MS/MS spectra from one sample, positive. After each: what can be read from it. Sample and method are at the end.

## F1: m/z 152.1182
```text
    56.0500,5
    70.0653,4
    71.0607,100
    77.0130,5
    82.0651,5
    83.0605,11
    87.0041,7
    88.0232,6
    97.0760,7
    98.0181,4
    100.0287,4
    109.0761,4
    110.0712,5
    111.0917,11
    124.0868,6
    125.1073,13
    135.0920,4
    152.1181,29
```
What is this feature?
The ion is C8H14N3+. Estimated probability 0.94. Retention time: 4 s.
Peak formulas, by exact mass: 152.1181 = precursor; 125.1073 = C7H13N2+ loss of HCN; 124.0868 = C6H10N3+ loss of C2H4; 111.0917 = C6H11N2+ loss of C2H3N; 110.0712 = C5H8N3+ loss of C3H6; 109.0761 = C6H9N2+ loss of C2H5N; 97.0760 = C5H9N2+ loss of C3H5N; 83.0605 = C4H7N2+ loss of C4H7N; 82.0651 = C5H8N+ loss of C3H6N2; 77.0130 = C4HN2+ loss of C4H13N; 71.0607 = C3H7N2+ loss of C5H7N; 70.0653 = C4H8N+ loss of C4H6N2; 56.0500 = C3H6N+ loss of C5H8N2

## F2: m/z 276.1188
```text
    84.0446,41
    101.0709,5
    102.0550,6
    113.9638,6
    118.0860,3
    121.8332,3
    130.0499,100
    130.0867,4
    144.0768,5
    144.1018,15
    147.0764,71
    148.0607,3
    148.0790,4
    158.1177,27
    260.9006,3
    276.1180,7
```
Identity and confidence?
The ion is C10H18N3O6+. Likely class: Carboxylic acids and derivatives. Estimated probability 1.00. Retention time: 20 s.
Peak formulas, by exact mass: 276.1180 = precursor; 158.1177 = C8H16NO2+ loss of C2H2N2O4; 147.0764 = C5H11N2O3+ loss of C5H7NO3; 144.1018 = C7H14NO2+ loss of C3H4N2O4; 144.0768 = C5H10N3O2+ loss of C5H8O4; 130.0499 = C5H8NO3+ loss of C5H10N2O3; 102.0550 = C4H8NO2+ loss of C6H10N2O4; 101.0709 = C4H9N2O+ loss of C6H9NO5; 84.0446 = C4H6NO+ loss of C6H12N2O5

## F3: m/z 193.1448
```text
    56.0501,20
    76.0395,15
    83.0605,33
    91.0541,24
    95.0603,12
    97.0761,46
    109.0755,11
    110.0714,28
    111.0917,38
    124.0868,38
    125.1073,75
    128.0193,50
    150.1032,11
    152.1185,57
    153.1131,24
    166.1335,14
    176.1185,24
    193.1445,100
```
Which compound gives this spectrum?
The ion is C10H17N4+. Another ion of the same compound would help confirm this. Estimated probability 0.92. Retention time: 4 s.
Peak formulas, by exact mass: 193.1445 = precursor; 176.1185 = C10H14N3+ loss of NH3; 166.1335 = C9H16N3+ loss of HCN; 153.1131 = C7H13N4+ loss of C3H4; 152.1185 = C8H14N3+ loss of C2H3N; 150.1032 = C8H12N3+ loss of C2H5N; 125.1073 = C7H13N2+ loss of C3H4N2; 124.0868 = C6H10N3+ loss of C4H7N; 111.0917 = C6H11N2+ loss of C4H6N2; 110.0714 = C5H8N3+ loss of C5H9N; 109.0755 = C6H9N2+ loss of C4H8N2; 97.0761 = C5H9N2+ loss of C5H8N2; 95.0603 = C5H7N2+ loss of C5H10N2; 91.0541 = C7H7+ loss of C3H10N4; 83.0605 = C4H7N2+ loss of C6H10N2; 56.0501 = C3H6N+ loss of C7H11N3

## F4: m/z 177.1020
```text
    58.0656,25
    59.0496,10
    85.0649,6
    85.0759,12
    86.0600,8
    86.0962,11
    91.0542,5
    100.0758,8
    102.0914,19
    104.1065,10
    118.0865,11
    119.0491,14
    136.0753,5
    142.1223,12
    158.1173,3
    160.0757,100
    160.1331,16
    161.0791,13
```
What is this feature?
Ion C10H13N2O+, likely [M+H]+ of C10H12N2O; structure open. Estimated probability 0.71. Retention time: 27 s.
Peak formulas, by exact mass: 160.0757 = C10H10NO+ loss of NH3; 136.0753 = C8H10NO+ loss of C2H3N; 119.0491 = C8H7O+ loss of C2H6N2; 100.0758 = C5H10NO+ loss of C5H3N; 91.0542 = C7H7+ loss of C3H6N2O; 86.0600 = C4H8NO+ loss of C6H5N; 85.0759 = C4H9N2+ loss of C6H4O; 85.0649 = C5H9O+ loss of C5H4N2; 59.0496 = C3H7O+ loss of C7H6N2; 58.0656 = C3H8N+ loss of C7H5NO

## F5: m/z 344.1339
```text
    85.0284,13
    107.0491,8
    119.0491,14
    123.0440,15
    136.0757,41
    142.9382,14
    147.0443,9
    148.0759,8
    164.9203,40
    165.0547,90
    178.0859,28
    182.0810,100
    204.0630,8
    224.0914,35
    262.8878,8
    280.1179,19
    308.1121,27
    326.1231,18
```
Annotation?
The ion is C15H22NO8+. Likely class: Carboxylic acids and derivatives. Estimated probability 1.00. Retention time: 24 s.
Peak formulas, by exact mass: 326.1231 = C15H20NO7+ loss of H2O; 308.1121 = C15H18NO6+ loss of 2 H2O; 280.1179 = C14H18NO5+ loss of CH2O2 + H2O; 224.0914 = C11H14NO4+ loss of C4H8O4; 182.0810 = C9H12NO3+ loss of C6H10O5; 178.0859 = C10H12NO2+ loss of C5H10O6; 165.0547 = C9H9O3+ loss of C6H13NO5; 148.0759 = C9H10NO+ loss of C6H12O7; 147.0443 = C9H7O2+ loss of C6H15NO6; 136.0757 = C8H10NO+; 123.0440 = C7H7O2+; 119.0491 = C8H7O+; 107.0491 = C7H7O+; 85.0284 = C4H5O2+

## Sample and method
Species: Rattus norvegicus
Acquired on: Q Exactive
Preparation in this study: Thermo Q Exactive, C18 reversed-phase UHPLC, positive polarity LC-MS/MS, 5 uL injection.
Sample metadata: method: C18 RP-UHPLC, Q Exactive, positive mode; material: plasma
Repository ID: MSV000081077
